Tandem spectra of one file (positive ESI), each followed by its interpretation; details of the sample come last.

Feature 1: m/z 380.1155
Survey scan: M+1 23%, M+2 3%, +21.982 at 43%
strong (>30%): 141.0699 [C11H9+] 169.0651 [C12H9O+] 215.0713 [C13H11O3+]
medium (5-30%): 112.0776 115.0533 [C9H7+] 131.0480 [C9H7O+] 142.0733 170.0691 187.0756 [C12H11O2+] 197.0609 [C13H9O2+]
ID: Ion formula C18H22NO6S+; adduct and structure open. Retention 7.2 min. Collision energy 15.

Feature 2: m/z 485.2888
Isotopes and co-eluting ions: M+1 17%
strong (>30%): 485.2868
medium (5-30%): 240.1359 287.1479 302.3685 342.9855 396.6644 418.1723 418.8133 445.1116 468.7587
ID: Unassigned. Retention 8.9 min. Collision energy 15.

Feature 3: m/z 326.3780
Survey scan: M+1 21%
strong (>30%): 326.3781 [precursor]
medium (5-30%): 186.2220 [C12H28N+]
weak (<5%): 101.1254 108.9014 159.0415 184.2067 [C12H26N+] 187.2200 187.2252 273.8503 307.2198
ID: [M]+ of C22H48N: Didecyl-dimethylammonium, CCCCCCCCCC[N+](C)(C)CCCCCCCCCC, or an isomer much like it. Retention 8.3 min. Collision energy 15.
Structure candidates for C22H48N [M]+, most likely first: Didecyl-dimethylammonium, CCCCCCCCCC[N+](C)(C)CCCCCCCCCC (43%); other (57%)

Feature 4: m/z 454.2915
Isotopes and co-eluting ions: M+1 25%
strong (>30%): 454.2915 [precursor]
weak (<5%): 277.2162 279.1884 379.2607 [C24H36NaO2+ (C2H5NO2 lost)] 417.2612 436.2838 [C26H39NNaO3+ (H2O lost)] 437.2895
ID: Ion formula C26H41NNaO4+; adduct and structure open. Another ion of the same compound would help confirm this. Retention 7.0 min. Collision energy 15.

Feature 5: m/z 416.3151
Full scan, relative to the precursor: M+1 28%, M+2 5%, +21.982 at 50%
strong (>30%): 105.0700 [C8H9+] 119.0866 [C9H11+] 121.1009 [C9H13+] 133.1005 [C10H13+] 145.1019 [C11H13+] 147.1177 [C11H15+] 159.1169 [C12H15+] 323.2730 [C24H35+ (C2H7NO3 lost)] 341.2855 416.3162 [precursor]
ID: Level 3: related to the [M+H]+ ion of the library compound, CC12CCC(O)CC1=CCC1C2CCC2(C)C(NCC(=O)O)CCC12, with +C5H8 (+68.0626 Da). 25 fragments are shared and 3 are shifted. Formula C26H41NO3, [M+H]+. The formula is firmer than the structure. Retention 7.5 min. Collision energy 15.

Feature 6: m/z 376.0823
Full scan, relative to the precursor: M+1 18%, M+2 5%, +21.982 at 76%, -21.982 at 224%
strong (>30%): 296.1253 [C16H19NNaO3+ (SO3 lost)]
medium (5-30%): 124.0023 129.0710 [C10H9+] 211.0367 [C11H8NaO3+] 213.1685 297.1295 305.2791 305.3216 323.1573 338.1942
ID: Ion C16H19NNaO6S+, likely [M+Na]+ of C16H19NO6S; structure open. Another ion of the same compound would help confirm this. Retention 6.6 min. Collision energy 15.

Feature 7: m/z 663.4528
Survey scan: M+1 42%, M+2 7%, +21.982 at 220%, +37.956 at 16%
strong (>30%): 439.2019 [C26H32O4P+] 495.2643 [C30H40O4P+] 496.2704 551.3286 [C34H48O4P+] 607.3931 [C38H56O4P+ (C4H8 lost)]
medium (5-30%): 327.0781 383.1373 474.7373 516.5957 552.3322
ID: Ion formula C42H64O4P+; adduct and structure open. Retention 12.8 min. Collision energy 15.
Structure candidates for C42H63O4P [M+H]+, most likely first: Tris(2,4-di-tert-butylphenyl)phosphate, CC(C)(C)c1ccc(OP(=O)(Oc2ccc(C(C)(C)C)cc2C(C)(C)C)Oc2ccc(C(C)(C)C)cc2C(C)(C)C)c(C(C)(C)C)c1 (37%); tris(2,6-ditert-butylphenyl) phosphate, CC(C)(C)c1cccc(C(C)(C)C)c1OP(=O)(Oc1c(C(C)(C)C)cccc1C(C)(C)C)Oc1c(C(C)(C)C)cccc1C(C)(C)C (8%); tris(2,5-ditert-butylphenyl) phosphate, CC(C)(C)c1ccc(C(C)(C)C)c(OP(=O)(Oc2cc(C(C)(C)C)ccc2C(C)(C)C)Oc2cc(C(C)(C)C)ccc2C(C)(C)C)c1 (4%); other (51%)

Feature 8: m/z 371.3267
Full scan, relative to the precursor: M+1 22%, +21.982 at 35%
strong (>30%): 268.2636 [C17H34NO+]
medium (5-30%): 269.2605 [C16H33N2O+] 269.2679
ID: Ion formula C21H43N2O3+; adduct and structure open. Retention 7.9 min. Collision energy 15.

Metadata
Instrument: Waters SYNAPT G2-S
